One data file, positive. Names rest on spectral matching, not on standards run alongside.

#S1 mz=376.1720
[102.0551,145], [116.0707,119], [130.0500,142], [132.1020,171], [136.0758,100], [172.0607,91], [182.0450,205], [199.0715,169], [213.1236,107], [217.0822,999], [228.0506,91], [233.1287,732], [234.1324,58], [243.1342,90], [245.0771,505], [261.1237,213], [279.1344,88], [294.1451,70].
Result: Ion C15H26N3O8+, likely [M+H]+ of C15H25N3O8; structure open. Estimated probability 0.99. RT 75 s.
Peaks:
  294.1451: C14H20N3O4+ (loss of CH6O4)
  279.1344: C14H19N2O4+ (loss of CH7NO4)
  261.1237: C14H17N2O3+
  245.0771: C9H13N2O6+
  243.1342: C11H19N2O4+
  233.1287: C13H17N2O2+
  228.0506: C9H10NO6+
  217.0822: C8H13N2O5+
  213.1236: C10H17N2O3+
  199.0715: C8H11N2O4+
  182.0450: C8H8NO4+
  172.0607: C7H10NO4+
  136.0758: C8H10NO+
  132.1020: C6H14NO2+
  130.0500: C5H8NO3+
  116.0707: C5H10NO2+
  102.0551: C4H8NO2+

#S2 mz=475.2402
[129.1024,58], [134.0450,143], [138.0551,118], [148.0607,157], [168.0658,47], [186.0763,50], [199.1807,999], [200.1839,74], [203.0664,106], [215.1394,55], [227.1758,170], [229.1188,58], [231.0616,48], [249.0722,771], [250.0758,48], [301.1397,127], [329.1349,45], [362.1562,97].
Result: Ion C20H35N4O9+, likely [M+H]+ of C20H34N4O9; structure open. Estimated probability 0.97. RT 77 s.
Peaks:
  362.1562: C14H24N3O8+
  329.1349: C14H21N2O7+
  301.1397: C13H21N2O6+
  249.0722: C8H13N2O7+
  231.0616: C8H11N2O6+
  229.1188: C10H17N2O4+
  227.1758: C12H23N2O2+
  215.1394: C10H19N2O3+
  203.0664: C7H11N2O5+
  199.1807: C11H23N2O+
  186.0763: C8H12NO4+
  168.0658: C8H10NO3+
  148.0607: C5H10NO4+
  138.0551: C7H8NO2+
  134.0450: C4H8NO4+

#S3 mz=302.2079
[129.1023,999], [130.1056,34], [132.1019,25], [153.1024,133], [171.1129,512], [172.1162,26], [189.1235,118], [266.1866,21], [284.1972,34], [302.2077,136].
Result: Ion C14H28N3O4+, likely [M+H]+ of C14H27N3O4; structure open. Estimated probability 0.99. RT 80 s.
Peaks:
  302.2077: C14H28N3O4+ (precursor)
  189.1235: C8H17N2O3+
  171.1129: C8H15N2O2+
  153.1024: C8H13N2O+

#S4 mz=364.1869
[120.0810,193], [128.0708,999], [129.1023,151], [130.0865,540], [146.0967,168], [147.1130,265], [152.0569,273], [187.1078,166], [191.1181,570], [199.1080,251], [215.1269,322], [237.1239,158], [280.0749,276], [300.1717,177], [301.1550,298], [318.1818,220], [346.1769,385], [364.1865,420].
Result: Ion C18H26N3O5+, likely [M+H]+ of C18H25N3O5; structure open. Estimated probability 0.78. RT 80 s.
Peaks:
  364.1865: C18H26N3O5+ (precursor)
  346.1769: C18H24N3O4+ (loss of H2O)
  318.1818: C17H24N3O3+ (loss of CH2O2)
  301.1550: C17H21N2O3+ (loss of CH5NO2)
  300.1717: C17H22N3O2+ (loss of CH2O2 + H2O)
  237.1239: C12H17N2O3+
  199.1080: C9H15N2O3+
  191.1181: C11H15N2O+
  187.1078: C8H15N2O3+
  147.1130: C6H15N2O2+
  146.0967: C10H12N+
  130.0865: C6H12NO2+
  128.0708: C6H10NO2+
Candidates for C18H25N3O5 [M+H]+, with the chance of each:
  Libenzapril, NCCCCC(NC1CCc2ccccc2N(CC(=O)O)C1=O)C(=O)O 20%
  none of these 80%

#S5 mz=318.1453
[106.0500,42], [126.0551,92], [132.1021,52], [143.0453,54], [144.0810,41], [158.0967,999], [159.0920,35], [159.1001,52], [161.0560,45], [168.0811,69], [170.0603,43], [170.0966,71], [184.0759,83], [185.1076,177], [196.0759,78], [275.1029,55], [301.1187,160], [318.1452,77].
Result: Ion C16H20N3O4+, likely [M+H]+ of C16H19N3O4; structure open. Class: Harmala alkaloids. Estimated probability 0.99. RT 81 s.
Peaks:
  318.1452: C16H20N3O4+ (precursor)
  301.1187: C16H17N2O4+ (loss of NH3)
  275.1029: C14H15N2O4+ (loss of C2H5N)
  196.0759: C13H10NO+
  185.1076: C12H13N2+
  184.0759: C12H10NO+
  170.0966: C12H12N+
  170.0603: C11H8NO+
  168.0811: C12H10N+
  161.0560: C5H9N2O4+
  158.0967: C11H12N+
  144.0810: C10H10N+
  143.0453: C5H7N2O3+
  132.1021: C6H14NO2+
  126.0551: C6H8NO2+
  106.0500: C3H8NO3+
Candidates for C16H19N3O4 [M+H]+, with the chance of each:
  CC1NC(C(=O)NC(CO)C(=O)O)Cc2c1[nH]c1ccccc21 (in silico) 14%
  none of these 86%

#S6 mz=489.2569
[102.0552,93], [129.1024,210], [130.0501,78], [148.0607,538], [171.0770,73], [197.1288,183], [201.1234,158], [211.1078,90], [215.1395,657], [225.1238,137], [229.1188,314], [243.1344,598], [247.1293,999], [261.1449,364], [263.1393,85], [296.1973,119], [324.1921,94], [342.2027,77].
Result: Ion C21H37N4O9+, likely [M+H]+ of C21H36N4O9; structure open. Estimated probability 0.98. RT 84 s.
Peaks:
  342.2027: C16H28N3O5+
  324.1921: C16H26N3O4+
  296.1973: C15H26N3O3+
  263.1393: C14H19N2O3+
  261.1449: C11H21N2O5+
  247.1293: C10H19N2O5+
  243.1344: C11H19N2O4+
  229.1188: C10H17N2O4+
  225.1238: C11H17N2O3+
  215.1395: C10H19N2O3+
  211.1078: C10H15N2O3+
  201.1234: C9H17N2O3+
  197.1288: C10H17N2O2+
  171.0770: C7H11N2O3+
  148.0607: C5H10NO4+
  130.0501: C5H8NO3+
  102.0552: C4H8NO2+

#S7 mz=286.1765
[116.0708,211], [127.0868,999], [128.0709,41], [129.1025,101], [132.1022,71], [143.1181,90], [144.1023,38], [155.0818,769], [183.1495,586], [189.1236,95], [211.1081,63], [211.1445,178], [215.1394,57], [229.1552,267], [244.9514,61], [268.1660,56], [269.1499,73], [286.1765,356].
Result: Ion C13H24N3O4+, likely [M+H]+ of C13H23N3O4; structure open. Class: Polypeptides. Estimated probability 0.95. RT 84 s.
Peaks:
  286.1765: C13H24N3O4+ (precursor)
  269.1499: C13H21N2O4+ (loss of NH3)
  268.1660: C13H22N3O3+ (loss of H2O)
  229.1552: C11H21N2O3+ (loss of C2H3NO)
  215.1394: C10H19N2O3+ (loss of C3H5NO)
  211.1445: C11H19N2O2+ (loss of C2H5NO2)
  211.1081: C10H15N2O3+ (loss of C3H9NO)
  189.1236: C8H17N2O3+ (loss of C5H7NO)
  183.1495: C10H19N2O+
  155.0818: C7H11N2O2+
  143.1181: C7H15N2O+
  132.1022: C6H14NO2+
  128.0709: C6H10NO2+
  127.0868: C6H11N2O+
  116.0708: C5H10NO2+
Candidates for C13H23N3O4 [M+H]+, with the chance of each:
  Gly-Pro-Ile, CCC(C)C(NC(=O)C1CCCN1C(=O)CN)C(=O)O 20%
  Gly-Pro-Leu, CC(C)CC(NC(=O)C1CCCN1C(=O)CN)C(=O)O 17%
  none of these 63%

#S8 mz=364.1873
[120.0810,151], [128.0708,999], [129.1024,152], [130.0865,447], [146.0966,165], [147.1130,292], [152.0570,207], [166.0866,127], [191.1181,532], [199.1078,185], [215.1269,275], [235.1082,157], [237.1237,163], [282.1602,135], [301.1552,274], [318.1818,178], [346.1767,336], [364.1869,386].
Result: Ion C18H26N3O5+, likely [M+H]+ of C18H25N3O5; structure open. Estimated probability 0.78. RT 86 s.
Peaks:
  364.1869: C18H26N3O5+ (precursor)
  346.1767: C18H24N3O4+ (loss of H2O)
  318.1818: C17H24N3O3+ (loss of CH2O2)
  301.1552: C17H21N2O3+ (loss of CH5NO2)
  282.1602: C17H20N3O+ (loss of CH6O4)
  237.1237: C12H17N2O3+
  235.1082: C12H15N2O3+
  199.1078: C9H15N2O3+
  191.1181: C11H15N2O+
  166.0866: C9H12NO2+
  147.1130: C6H15N2O2+
  146.0966: C10H12N+
  130.0865: C6H12NO2+
  128.0708: C6H10NO2+
Candidates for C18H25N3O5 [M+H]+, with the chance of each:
  Libenzapril, NCCCCC(NC1CCc2ccccc2N(CC(=O)O)C1=O)C(=O)O 20%
  none of these 80%

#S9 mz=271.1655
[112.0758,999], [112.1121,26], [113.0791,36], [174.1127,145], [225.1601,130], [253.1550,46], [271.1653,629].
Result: Ion C13H23N2O4+, likely [M+H]+ of C13H22N2O4; structure open. Estimated probability 0.98. RT 89 s.
Peaks:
  271.1653: C13H23N2O4+ (precursor)
  253.1550: C13H21N2O3+ (loss of H2O)
  225.1601: C12H21N2O2+ (loss of CH2O2)
  174.1127: C8H16NO3+ (loss of C5H7NO)
  112.0758: C6H10NO+

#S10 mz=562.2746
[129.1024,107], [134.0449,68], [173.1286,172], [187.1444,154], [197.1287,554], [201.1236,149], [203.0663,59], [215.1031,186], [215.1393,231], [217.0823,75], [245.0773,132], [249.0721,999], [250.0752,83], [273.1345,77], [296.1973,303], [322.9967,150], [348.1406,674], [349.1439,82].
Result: Ion C23H40N5O11+, likely [M+H]+ of C23H39N5O11; structure open. Estimated probability 0.95. RT 92 s.
Peaks:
  348.1406: C13H22N3O8+
  296.1973: C15H26N3O3+
  249.0721: C8H13N2O7+
  245.0773: C9H13N2O6+
  217.0823: C8H13N2O5+
  215.1393: C10H19N2O3+
  215.1031: C9H15N2O4+
  203.0663: C7H11N2O5+
  201.1236: C9H17N2O3+
  197.1287: C10H17N2O2+
  187.1444: C9H19N2O2+
  173.1286: C8H17N2O2+
  134.0449: C4H8NO4+

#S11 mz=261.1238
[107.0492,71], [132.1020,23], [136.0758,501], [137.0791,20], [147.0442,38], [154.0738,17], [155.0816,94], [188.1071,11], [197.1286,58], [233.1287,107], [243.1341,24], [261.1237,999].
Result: Tentative: cyclo(tyrosyl-prolyl) (C14H16N2O3, [M+H]+), O=C1C(Cc2ccc(O)cc2)N=C(O)C2CCCN12, or a close isomer. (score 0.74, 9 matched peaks). RT 92 s.
Peaks:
  261.1237: C14H17N2O3+ (precursor)
  233.1287: C13H17N2O2+ (loss of CO)
  188.1071: C12H14NO+ (loss of C2H3NO2)
  155.0816: C7H11N2O2+
  147.0442: C9H7O2+
  136.0758: C8H10NO+
  107.0492: C7H7O+

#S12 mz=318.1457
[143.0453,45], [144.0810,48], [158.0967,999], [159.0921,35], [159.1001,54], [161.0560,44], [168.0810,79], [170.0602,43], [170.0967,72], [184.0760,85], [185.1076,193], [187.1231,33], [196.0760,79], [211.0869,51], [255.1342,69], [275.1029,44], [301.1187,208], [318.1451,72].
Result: Ion C16H20N3O4+, likely [M+H]+ of C16H19N3O4; structure open. Estimated probability 0.99. RT 94 s.
Peaks:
  318.1451: C16H20N3O4+ (precursor)
  301.1187: C16H17N2O4+ (loss of NH3)
  275.1029: C14H15N2O4+ (loss of C2H5N)
  211.0869: C13H11N2O+
  196.0760: C13H10NO+
  185.1076: C12H13N2+
  184.0760: C12H10NO+
  170.0967: C12H12N+
  170.0602: C11H8NO+
  168.0810: C12H10N+
  161.0560: C5H9N2O4+
  158.0967: C11H12N+
  144.0810: C10H10N+
  143.0453: C5H7N2O3+
Candidates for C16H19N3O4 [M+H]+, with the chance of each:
  CC1NC(C(=O)NC(CO)C(=O)O)Cc2c1[nH]c1ccccc21 (in silico) 14%
  none of these 86%

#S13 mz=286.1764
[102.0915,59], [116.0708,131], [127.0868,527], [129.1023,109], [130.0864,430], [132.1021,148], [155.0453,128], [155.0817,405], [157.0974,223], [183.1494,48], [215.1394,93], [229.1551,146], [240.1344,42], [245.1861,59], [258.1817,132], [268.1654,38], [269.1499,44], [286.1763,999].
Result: Ion C13H24N3O4+, likely [M+H]+ of C13H23N3O4; structure open. Estimated probability 0.97. RT 95 s.
Peaks:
  286.1763: C13H24N3O4+ (precursor)
  269.1499: C13H21N2O4+ (loss of NH3)
  268.1654: C13H22N3O3+ (loss of H2O)
  258.1817: C12H24N3O3+ (loss of CO)
  240.1344: C11H18N3O3+ (loss of C2H6O)
  229.1551: C11H21N2O3+ (loss of C2H3NO)
  215.1394: C10H19N2O3+ (loss of C3H5NO)
  183.1494: C10H19N2O+
  157.0974: C7H13N2O2+
  155.0817: C7H11N2O2+
  155.0453: C6H7N2O3+
  132.1021: C6H14NO2+
  130.0864: C6H12NO2+
  127.0868: C6H11N2O+
  116.0708: C5H10NO2+
  102.0915: C5H12NO+
Candidates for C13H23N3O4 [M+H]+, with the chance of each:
  Gly-Pro-Ile, CCC(C)C(NC(=O)C1CCCN1C(=O)CN)C(=O)O 7%
  Gly-Pro-Leu, CC(C)CC(NC(=O)C1CCCN1C(=O)CN)C(=O)O 3%
  none of these 90%

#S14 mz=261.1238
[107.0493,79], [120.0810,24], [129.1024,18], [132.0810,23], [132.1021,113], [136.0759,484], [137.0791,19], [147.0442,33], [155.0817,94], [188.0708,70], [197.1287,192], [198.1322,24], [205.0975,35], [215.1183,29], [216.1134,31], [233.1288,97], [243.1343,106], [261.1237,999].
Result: The ion is C14H17N2O3+. Class: Carboxylic acids and derivatives. Estimated probability 0.99. RT 98 s.
Peaks:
  261.1237: C14H17N2O3+ (precursor)
  233.1288: C13H17N2O2+ (loss of CO)
  215.1183: C13H15N2O+ (loss of CH2O2)
  205.0975: C11H13N2O2+ (loss of C3H4O)
  188.0708: C11H10NO2+ (loss of C3H7NO)
  155.0817: C7H11N2O2+
  147.0442: C9H7O2+
  136.0759: C8H10NO+
  132.0810: C9H10N+
  107.0493: C7H7O+

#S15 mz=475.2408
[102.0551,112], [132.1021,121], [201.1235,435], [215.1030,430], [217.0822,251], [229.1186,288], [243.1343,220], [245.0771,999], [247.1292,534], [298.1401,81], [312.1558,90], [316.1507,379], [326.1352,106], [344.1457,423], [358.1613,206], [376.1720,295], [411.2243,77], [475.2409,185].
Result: Ion C20H35N4O9+, likely [M+H]+ of C20H34N4O9; structure open. Estimated probability 0.99. RT 107 s.
Peaks:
  475.2409: C20H35N4O9+ (precursor)
  411.2243: C19H31N4O6+ (loss of CH2O2 + H2O)
  376.1720: C15H26N3O8+ (loss of C5H9NO)
  358.1613: C15H24N3O7+
  344.1457: C14H22N3O7+
  326.1352: C14H20N3O6+
  316.1507: C13H22N3O6+
  312.1558: C14H22N3O5+
  298.1401: C13H20N3O5+
  247.1292: C10H19N2O5+
  245.0771: C9H13N2O6+
  243.1343: C11H19N2O4+
  229.1186: C10H17N2O4+
  217.0822: C8H13N2O5+
  215.1030: C9H15N2O4+
  201.1235: C9H17N2O3+
  132.1021: C6H14NO2+
  102.0551: C4H8NO2+

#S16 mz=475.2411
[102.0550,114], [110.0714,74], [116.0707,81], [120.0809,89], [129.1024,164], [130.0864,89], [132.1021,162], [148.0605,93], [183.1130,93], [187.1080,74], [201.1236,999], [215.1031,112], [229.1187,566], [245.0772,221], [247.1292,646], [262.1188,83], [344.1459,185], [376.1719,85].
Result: Ion C20H35N4O9+, likely [M+H]+ of C20H34N4O9; structure open. Estimated probability 0.95. RT 113 s.
Peaks:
  376.1719: C15H26N3O8+ (loss of C5H9NO)
  344.1459: C14H22N3O7+
  247.1292: C10H19N2O5+
  245.0772: C9H13N2O6+
  229.1187: C10H17N2O4+
  215.1031: C9H15N2O4+
  201.1236: C9H17N2O3+
  187.1080: C8H15N2O3+
  183.1130: C9H15N2O2+
  148.0605: C5H10NO4+
  132.1021: C6H14NO2+
  130.0864: C6H12NO2+
  116.0707: C5H10NO2+
  110.0714: C5H8N3+
  102.0550: C4H8NO2+

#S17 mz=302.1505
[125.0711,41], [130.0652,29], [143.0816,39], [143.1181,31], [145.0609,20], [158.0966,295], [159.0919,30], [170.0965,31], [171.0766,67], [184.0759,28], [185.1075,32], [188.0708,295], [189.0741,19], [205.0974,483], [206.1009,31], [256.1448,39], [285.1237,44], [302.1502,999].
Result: The ion is C16H20N3O3+. Estimated probability 0.99. RT 115 s.
Peaks:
  302.1502: C16H20N3O3+ (precursor)
  285.1237: C16H17N2O3+ (loss of NH3)
  256.1448: C15H18N3O+ (loss of CH2O2)
  205.0974: C11H13N2O2+ (loss of C5H7NO)
  188.0708: C11H10NO2+
  185.1075: C12H13N2+
  184.0759: C12H10NO+
  171.0766: C7H11N2O3+
  170.0965: C12H12N+
  159.0919: C10H11N2+
  158.0966: C11H12N+
  145.0609: C5H9N2O3+
  143.1181: C7H15N2O+
  143.0816: C6H11N2O2+
  130.0652: C9H8N+
  125.0711: C6H9N2O+

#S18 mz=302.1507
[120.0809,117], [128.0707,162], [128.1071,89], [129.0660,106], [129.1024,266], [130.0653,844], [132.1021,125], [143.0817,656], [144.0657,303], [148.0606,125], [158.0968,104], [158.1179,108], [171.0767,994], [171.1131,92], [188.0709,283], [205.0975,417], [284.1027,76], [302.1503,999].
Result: Ion C16H20N3O3+, likely [M+H]+ of C16H19N3O3; structure open. Estimated probability 0.95. RT 120 s.
Peaks:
  302.1503: C16H20N3O3+ (precursor)
  205.0975: C11H13N2O2+ (loss of C5H7NO)
  188.0709: C11H10NO2+
  171.1131: C8H15N2O2+
  171.0767: C7H11N2O3+
  158.1179: C8H16NO2+
  158.0968: C11H12N+
  144.0657: C6H10NO3+
  143.0817: C6H11N2O2+
  132.1021: C6H14NO2+
  130.0653: C9H8N+
  129.0660: C5H9N2O2+
  128.1071: C7H14NO+
  128.0707: C6H10NO2+
Candidates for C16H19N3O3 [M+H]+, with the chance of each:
  prolyltryptophan, O=C(O)C(Cc1c[nH]c2ccccc12)NC(=O)C1CCCN1 11%
  none of these 89%

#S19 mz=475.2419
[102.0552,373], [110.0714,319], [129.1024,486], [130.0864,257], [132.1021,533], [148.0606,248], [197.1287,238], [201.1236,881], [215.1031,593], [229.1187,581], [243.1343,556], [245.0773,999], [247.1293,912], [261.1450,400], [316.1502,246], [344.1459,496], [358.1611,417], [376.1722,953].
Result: Ion C20H35N4O9+, likely [M+H]+ of C20H34N4O9; structure open. Estimated probability 0.94. RT 121 s.
Peaks:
  376.1722: C15H26N3O8+ (loss of C5H9NO)
  358.1611: C15H24N3O7+
  344.1459: C14H22N3O7+
  316.1502: C13H22N3O6+
  261.1450: C11H21N2O5+
  247.1293: C10H19N2O5+
  245.0773: C9H13N2O6+
  243.1343: C11H19N2O4+
  229.1187: C10H17N2O4+
  215.1031: C9H15N2O4+
  201.1236: C9H17N2O3+
  197.1287: C10H17N2O2+
  148.0606: C5H10NO4+
  132.1021: C6H14NO2+
  130.0864: C6H12NO2+
  110.0714: C5H8N3+
  102.0552: C4H8NO2+

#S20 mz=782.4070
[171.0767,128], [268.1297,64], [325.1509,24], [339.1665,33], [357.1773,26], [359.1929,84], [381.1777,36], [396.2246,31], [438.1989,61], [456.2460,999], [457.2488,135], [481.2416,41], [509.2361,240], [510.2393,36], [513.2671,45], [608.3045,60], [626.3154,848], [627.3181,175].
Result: Not annotated. RT 123 s.

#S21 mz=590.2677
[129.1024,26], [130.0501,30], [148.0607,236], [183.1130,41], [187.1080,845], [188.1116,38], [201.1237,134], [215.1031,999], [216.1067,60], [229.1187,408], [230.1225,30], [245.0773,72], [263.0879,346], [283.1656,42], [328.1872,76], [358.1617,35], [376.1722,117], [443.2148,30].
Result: Ion C24H40N5O12+, likely [M+H]+ of C24H39N5O12; structure open. Estimated probability 1.00. RT 124 s.
Peaks:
  376.1722: C15H26N3O8+
  328.1872: C15H26N3O5+
  283.1656: C14H23N2O4+
  263.0879: C9H15N2O7+
  245.0773: C9H13N2O6+
  229.1187: C10H17N2O4+
  215.1031: C9H15N2O4+
  201.1237: C9H17N2O3+
  187.1080: C8H15N2O3+
  183.1130: C9H15N2O2+
  148.0607: C5H10NO4+

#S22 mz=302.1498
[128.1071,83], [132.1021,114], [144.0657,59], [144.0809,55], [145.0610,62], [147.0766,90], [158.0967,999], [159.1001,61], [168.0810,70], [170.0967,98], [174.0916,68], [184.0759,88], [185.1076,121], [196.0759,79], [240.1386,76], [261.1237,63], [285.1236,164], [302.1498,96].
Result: Ion C16H20N3O3+, likely [M+H]+ of C16H19N3O3; structure open. Estimated probability 0.96. RT 127 s.
Peaks:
  302.1498: C16H20N3O3+ (precursor)
  285.1236: C16H17N2O3+ (loss of NH3)
  261.1237: C14H17N2O3+ (loss of C2H3N)
  196.0759: C13H10NO+
  185.1076: C12H13N2+
  184.0759: C12H10NO+
  174.0916: C11H12NO+
  170.0967: C12H12N+
  168.0810: C12H10N+
  158.0967: C11H12N+
  147.0766: C5H11N2O3+
  145.0610: C5H9N2O3+
  144.0809: C10H10N+
  144.0657: C6H10NO3+
  132.1021: C6H14NO2+
  128.1071: C7H14NO+
Candidates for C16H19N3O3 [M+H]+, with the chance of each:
  CC(NC(=O)C1Cc2c([nH]c3ccccc23)C(C)N1)C(=O)O (in silico) 16%
  none of these 84%

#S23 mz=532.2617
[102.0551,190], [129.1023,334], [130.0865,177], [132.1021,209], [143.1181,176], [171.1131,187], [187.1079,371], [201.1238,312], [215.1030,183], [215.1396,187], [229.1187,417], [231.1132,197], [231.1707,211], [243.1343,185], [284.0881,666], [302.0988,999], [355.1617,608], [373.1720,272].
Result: Ion C22H38N5O10+, likely [M+H]+ of C22H37N5O10; structure open. Estimated probability 0.99. RT 129 s.
Peaks:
  373.1720: C15H25N4O7+
  355.1617: C15H23N4O6+
  302.0988: C11H16N3O7+
  284.0881: C11H14N3O6+
  243.1343: C11H19N2O4+
  231.1707: C11H23N2O3+
  231.1132: C13H15N2O2+
  229.1187: C10H17N2O4+
  215.1396: C10H19N2O3+
  215.1030: C9H15N2O4+
  201.1238: C9H17N2O3+
  187.1079: C8H15N2O3+
  171.1131: C8H15N2O2+
  143.1181: C7H15N2O+
  132.1021: C6H14NO2+
  130.0865: C6H12NO2+
  102.0551: C4H8NO2+

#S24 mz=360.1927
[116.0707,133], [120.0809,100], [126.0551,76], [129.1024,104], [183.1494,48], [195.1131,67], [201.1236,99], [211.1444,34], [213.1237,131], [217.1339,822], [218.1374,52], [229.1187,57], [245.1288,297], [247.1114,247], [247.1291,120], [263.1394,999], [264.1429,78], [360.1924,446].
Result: Ion C19H26N3O4+, likely [M+H]+ of C19H25N3O4; structure open. Class: Polypeptides. Estimated probability 0.93. RT 132 s.
Peaks:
  360.1924: C19H26N3O4+ (precursor)
  263.1394: C14H19N2O3+ (loss of C5H7NO)
  247.1114: C18H15O+
  245.1288: C14H17N2O2+
  229.1187: C10H17N2O4+
  217.1339: C13H17N2O+
  213.1237: C10H17N2O3+
  201.1236: C9H17N2O3+
  195.1131: C10H15N2O2+
  183.1494: C10H19N2O+
  126.0551: C6H8NO2+
  116.0707: C5H10NO2+
Candidates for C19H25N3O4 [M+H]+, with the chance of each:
  Pro-Phe-Pro, O=C(NC(Cc1ccccc1)C(=O)N1CCCC1C(=O)O)C1CCCN1 45%
  none of these 55%

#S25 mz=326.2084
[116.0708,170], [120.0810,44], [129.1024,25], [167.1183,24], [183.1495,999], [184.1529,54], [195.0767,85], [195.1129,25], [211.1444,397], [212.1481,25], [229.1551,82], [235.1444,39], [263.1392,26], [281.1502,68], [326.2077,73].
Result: Ion C16H28N3O4+, likely [M+H]+ of C16H27N3O4; structure open. Estimated probability 0.97. RT 144 s.
Peaks:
  326.2077: C16H28N3O4+ (precursor)
  281.1502: C14H21N2O4+ (loss of C2H7N)
  229.1551: C11H21N2O3+ (loss of C5H7NO)
  211.1444: C11H19N2O2+
  195.0767: C9H11N2O3+
  183.1495: C10H19N2O+
  116.0708: C5H10NO2+
Candidates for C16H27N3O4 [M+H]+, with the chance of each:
  Pro-Ile-Pro, CCC(C)C(NC(=O)C1CCCN1)C(=O)N1CCCC1C(=O)O 47%
  Pro-Leu-Pro, CC(C)CC(NC(=O)C1CCCN1)C(=O)N1CCCC1C(=O)O 14%
  none of these 39%

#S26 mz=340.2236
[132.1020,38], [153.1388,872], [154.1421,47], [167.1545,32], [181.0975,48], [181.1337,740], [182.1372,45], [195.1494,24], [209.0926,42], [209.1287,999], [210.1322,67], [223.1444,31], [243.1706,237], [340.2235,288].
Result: Ion C17H30N3O4+, likely [M+H]+ of C17H29N3O4; structure open. Estimated probability 0.98. RT 144 s.
Peaks:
  340.2235: C17H30N3O4+ (precursor)
  243.1706: C12H23N2O3+ (loss of C5H7NO)
  209.1287: C11H17N2O2+
  209.0926: C10H13N2O3+
  181.1337: C10H17N2O+
  181.0975: C9H13N2O2+
  153.1388: C9H17N2+

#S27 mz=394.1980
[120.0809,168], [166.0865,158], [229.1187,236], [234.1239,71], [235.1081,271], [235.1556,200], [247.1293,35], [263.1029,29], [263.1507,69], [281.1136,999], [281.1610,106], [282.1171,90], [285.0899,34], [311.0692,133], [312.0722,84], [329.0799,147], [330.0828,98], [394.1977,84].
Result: Ion C19H28N3O6+, likely [M+H]+ of C19H27N3O6; structure open. Estimated probability 1.00. RT 149 s.
Peaks:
  394.1977: C19H28N3O6+ (precursor)
  281.1136: C13H17N2O5+
  235.1081: C12H15N2O3+
  234.1239: C12H16N3O2+
  229.1187: C10H17N2O4+
  166.0865: C9H12NO2+

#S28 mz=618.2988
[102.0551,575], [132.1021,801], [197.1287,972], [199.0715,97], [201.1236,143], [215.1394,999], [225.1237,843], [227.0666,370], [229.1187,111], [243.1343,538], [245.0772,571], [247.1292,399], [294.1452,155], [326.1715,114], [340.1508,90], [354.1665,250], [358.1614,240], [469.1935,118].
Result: Ion C26H44N5O12+, likely [M+H]+ of C26H43N5O12; structure open. Estimated probability 1.00. RT 158 s.
Peaks:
  469.1935: C20H29N4O9+
  358.1614: C15H24N3O7+
  354.1665: C16H24N3O6+
  340.1508: C15H22N3O6+
  326.1715: C15H24N3O5+
  294.1452: C14H20N3O4+
  247.1292: C10H19N2O5+
  245.0772: C9H13N2O6+
  243.1343: C11H19N2O4+
  229.1187: C10H17N2O4+
  227.0666: C9H11N2O5+
  225.1237: C11H17N2O3+
  215.1394: C10H19N2O3+
  201.1236: C9H17N2O3+
  199.0715: C8H11N2O4+
  197.1287: C10H17N2O2+
  132.1021: C6H14NO2+
  102.0551: C4H8NO2+

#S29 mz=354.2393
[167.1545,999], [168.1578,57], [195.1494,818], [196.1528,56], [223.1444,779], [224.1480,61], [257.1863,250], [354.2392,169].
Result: Ion C18H32N3O4+, likely [M+H]+ of C18H31N3O4; structure open. Estimated probability 0.92. RT 164 s.
Peaks:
  354.2392: C18H32N3O4+ (precursor)
  257.1863: C13H25N2O3+ (loss of C5H7NO)
  223.1444: C12H19N2O2+
  195.1494: C11H19N2O+
  167.1545: C10H19N2+

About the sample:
Sample origin: Bacillus sp. BK100
Mass spectrometer: Q Exactive
Preparation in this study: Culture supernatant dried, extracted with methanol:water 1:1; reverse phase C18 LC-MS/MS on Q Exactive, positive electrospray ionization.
Extract: methanol-water (1:1)
Medium: R2A
Strain: Bacillus sp. BK100
Material: culture supernatant
Method: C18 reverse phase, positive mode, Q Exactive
Data set: Populus trees 153 microbial isolates
